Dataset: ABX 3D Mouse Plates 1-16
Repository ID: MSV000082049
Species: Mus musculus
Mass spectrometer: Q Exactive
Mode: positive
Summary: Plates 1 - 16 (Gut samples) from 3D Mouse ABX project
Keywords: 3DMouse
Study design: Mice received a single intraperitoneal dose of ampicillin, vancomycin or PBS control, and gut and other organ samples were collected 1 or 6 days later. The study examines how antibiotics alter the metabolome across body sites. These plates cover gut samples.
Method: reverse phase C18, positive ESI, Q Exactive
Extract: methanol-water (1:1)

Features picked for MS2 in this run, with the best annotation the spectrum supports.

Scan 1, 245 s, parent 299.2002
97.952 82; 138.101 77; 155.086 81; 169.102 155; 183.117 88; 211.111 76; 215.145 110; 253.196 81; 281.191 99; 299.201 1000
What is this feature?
Composition C20H27O2+; not identified further. Confidence 0.99.
Peaks: m/z 155.086 C12H11+; m/z 169.102 C13H13+; m/z 183.117 C14H15+; m/z 211.111 C15H15O+; m/z 253.196 C19H25+; m/z 281.191 C20H25O+; m/z 299.201 C20H27O2+ precursor
Candidates, with the chance of each: 12% CC(C)(O)c1ccc2c(c1)CCC1C(C)(C(=O)O)CCCC21C as [M+H-H2O]+; 11% CCc1c(C)ccc2c1C(=O)CC1C(C)(C)CCCC21C=O as [M+H]+; 7% CCCCCCC1C2C=CC3C(C(=O)O)=CC(O)C4CC1C2C34 as [M+H-H2O]+; 70% other

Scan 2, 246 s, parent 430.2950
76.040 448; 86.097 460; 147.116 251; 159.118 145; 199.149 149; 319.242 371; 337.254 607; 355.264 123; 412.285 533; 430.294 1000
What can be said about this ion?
Composition C26H40NO4+; not identified further. Likely class: Steroids and steroid derivatives. Confidence 1.00.
Peaks: m/z 76.040 C2H6NO2+; m/z 86.097 C5H12N+; m/z 147.116 C11H15+; m/z 159.118 C12H15+; m/z 199.149 C15H19+; m/z 319.242 C24H31+; m/z 337.254 C24H33O+; m/z 355.264 C24H35O2+; m/z 412.285 C26H38NO3+; m/z 430.294 C26H40NO4+ precursor

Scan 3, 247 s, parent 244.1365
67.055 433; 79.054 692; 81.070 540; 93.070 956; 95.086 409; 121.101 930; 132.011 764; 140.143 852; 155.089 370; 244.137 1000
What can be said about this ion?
Composition C12H22NO2S+; not identified further. Likely class: Carboxylic acids and derivatives. Confidence 0.98.
Peaks: m/z 67.055 C5H7+; m/z 79.054 C6H7+; m/z 81.070 C6H9+; m/z 93.070 C7H9+; m/z 95.086 C7H11+; m/z 121.101 C9H13+; m/z 132.011 C4H6NO2S+; m/z 140.143 C9H18N+; m/z 155.089 C9H15S+; m/z 244.137 C12H22NO2S+ precursor

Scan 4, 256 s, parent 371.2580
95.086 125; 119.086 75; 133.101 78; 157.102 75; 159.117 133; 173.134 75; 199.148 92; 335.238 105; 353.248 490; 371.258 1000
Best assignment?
Composition C24H35O3+; not identified further. Likely class: Steroids and steroid derivatives. Confidence 1.00.
Peaks: m/z 95.086 C7H11+; m/z 119.086 C9H11+; m/z 133.101 C10H13+; m/z 157.102 C12H13+; m/z 159.117 C12H15+; m/z 199.148 C15H19+; m/z 335.238 C24H31O+; m/z 353.248 C24H33O2+; m/z 371.258 C24H35O3+ precursor

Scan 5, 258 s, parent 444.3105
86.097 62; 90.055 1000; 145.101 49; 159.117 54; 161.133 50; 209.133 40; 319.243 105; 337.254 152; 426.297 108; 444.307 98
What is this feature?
Composition C27H42NO4+; not identified further. Likely class: Steroids and steroid derivatives. Confidence 1.00.
Peaks: m/z 86.097 C5H12N+; m/z 90.055 C3H8NO2+; m/z 145.101 C11H13+; m/z 159.117 C12H15+; m/z 161.133 C12H17+; m/z 319.243 C24H31+; m/z 337.254 C24H33O+; m/z 444.307 C27H42NO4+ precursor

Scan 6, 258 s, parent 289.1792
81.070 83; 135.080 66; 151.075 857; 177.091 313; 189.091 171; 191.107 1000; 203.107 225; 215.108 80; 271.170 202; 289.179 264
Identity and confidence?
Composition C18H25O3+; not identified further. Confidence 0.99.
Peaks: m/z 81.070 C6H9+; m/z 135.080 C9H11O+; m/z 151.075 C9H11O2+; m/z 177.091 C11H13O2+; m/z 189.091 C12H13O2+; m/z 191.107 C12H15O2+; m/z 203.107 C13H15O2+; m/z 215.108 C14H15O2+; m/z 271.170 C18H23O2+; m/z 289.179 C18H25O3+ precursor

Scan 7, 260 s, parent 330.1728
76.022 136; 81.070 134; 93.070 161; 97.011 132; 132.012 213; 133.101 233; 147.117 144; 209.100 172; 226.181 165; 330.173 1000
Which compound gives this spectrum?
Tentative composition C16H28NO4S+. Confidence 0.75.
Peaks: m/z 76.022 C2H6NS+; m/z 81.070 C6H9+; m/z 93.070 C7H9+; m/z 97.011 C5H5S+; m/z 132.012 C4H6NO2S+; m/z 133.101 C10H13+; m/z 147.117 C11H15+; m/z 209.100 C12H17OS+; m/z 226.181 C13H24NO2+; m/z 330.173 C16H28NO4S+ precursor
Candidates for C16H27NO4S [M+H]+, with the chance of each: 11% COC(=O)CCCCCCC=CCCC1NC(C(=O)O)CS1 (in silico); 89% other

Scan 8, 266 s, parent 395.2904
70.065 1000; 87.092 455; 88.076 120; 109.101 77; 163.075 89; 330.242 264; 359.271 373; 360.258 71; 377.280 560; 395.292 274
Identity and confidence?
Ion C22H39N2O4+, likely [M+H]+ of C22H38N2O4; structure open. Confidence 0.82.
Peaks: m/z 70.065 C4H8N+; m/z 87.092 C4H11N2+; m/z 88.076 C4H10NO+; m/z 109.101 C8H13+; m/z 163.075 C10H11O2+; m/z 330.242 C21H32NO2+; m/z 359.271 C22H35N2O2+; m/z 377.280 C22H37N2O3+; m/z 395.292 C22H39N2O4+ precursor

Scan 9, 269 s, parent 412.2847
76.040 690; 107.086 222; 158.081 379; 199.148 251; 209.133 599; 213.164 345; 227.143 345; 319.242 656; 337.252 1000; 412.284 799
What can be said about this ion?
Composition C26H38NO3+; not identified further. Likely class: Steroids and steroid derivatives. Confidence 0.99.
Peaks: m/z 76.040 C2H6NO2+; m/z 107.086 C8H11+; m/z 158.081 C7H12NO3+; m/z 199.148 C15H19+; m/z 209.133 C16H17+; m/z 213.164 C16H21+; m/z 227.143 C16H19O+; m/z 319.242 C24H31+; m/z 337.252 C24H33O+; m/z 412.284 C26H38NO3+ precursor

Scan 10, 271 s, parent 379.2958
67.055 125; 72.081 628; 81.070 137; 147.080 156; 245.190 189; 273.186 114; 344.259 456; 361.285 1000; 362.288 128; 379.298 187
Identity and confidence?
Ion C22H39N2O3+, likely [M+H]+ of C22H38N2O3; structure open. Confidence 0.90.
Peaks: m/z 67.055 C5H7+; m/z 72.081 C4H10N+; m/z 81.070 C6H9+; m/z 147.080 C10H11O+; m/z 245.190 C17H25O+; m/z 344.259 C22H34NO2+; m/z 361.285 C22H37N2O2+; m/z 379.298 C22H39N2O3+ precursor

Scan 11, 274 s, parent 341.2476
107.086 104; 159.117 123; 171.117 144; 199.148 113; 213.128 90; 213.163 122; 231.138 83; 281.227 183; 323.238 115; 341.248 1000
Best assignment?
Composition C23H33O2+; not identified further. Likely class: Steroids and steroid derivatives. Confidence 1.00.
Peaks: m/z 107.086 C8H11+; m/z 159.117 C12H15+; m/z 171.117 C13H15+; m/z 199.148 C15H19+; m/z 213.128 C15H17O+; m/z 213.163 C16H21+; m/z 231.138 C15H19O2+; m/z 281.227 C21H29+; m/z 323.238 C23H31O+; m/z 341.248 C23H33O2+ precursor

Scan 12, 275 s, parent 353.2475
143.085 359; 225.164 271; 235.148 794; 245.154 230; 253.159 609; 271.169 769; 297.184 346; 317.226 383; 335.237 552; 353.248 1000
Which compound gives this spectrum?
Composition C24H33O2+; not identified further. Likely class: Steroids and steroid derivatives. Confidence 0.99.
Peaks: m/z 143.085 C11H11+; m/z 225.164 C17H21+; m/z 235.148 C18H19+; m/z 245.154 C16H21O2+; m/z 253.159 C18H21O+; m/z 271.169 C18H23O2+; m/z 297.184 C20H25O2+; m/z 317.226 C24H29+; m/z 335.237 C24H31O+; m/z 353.248 C24H33O2+ precursor
